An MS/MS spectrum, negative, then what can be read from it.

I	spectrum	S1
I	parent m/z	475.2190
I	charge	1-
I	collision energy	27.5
#1 59.014 <0.690> [C2H3O2-]
#2 71.014 <0.468> [C3H3O2-]
#3 73.030 <0.178> [C3H5O2-]
#4 83.014 <0.033> [C4H3O2-]
#5 85.029 <0.080> [C4H5O2-]
#6 89.025 <1.000> [C3H5O3-]
#7 92.939 <0.025>
#8 99.009 <0.244> [C4H3O3-]
#9 101.025 <0.390> [C4H5O3-]
#10 113.024 <0.030> [C5H5O3-]
#11 119.035 <0.050> [C4H7O4-]
#12 125.025 <0.034> [C6H5O3-]
#13 131.035 <0.208> [C5H7O4-]
#14 143.035 <0.041> [C6H7O4-]
#15 149.046 <0.637> [C5H9O5-]
#16 191.056 <0.148> [C7H11O6-]
#17 211.928 <0.025>
#18 411.730 <0.031>
#19 413.055 <0.035>
Call: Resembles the [M+HCOO]- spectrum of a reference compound (CC(C)=CCCC(C)=CCOC1OC(COC2OCC(O)(CO)C2O)C(O)C(O)C1O, m/z 493.2291); the precursor differs by -H2O. Ion formula C22H35O11-. The link is tentative. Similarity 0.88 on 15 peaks.
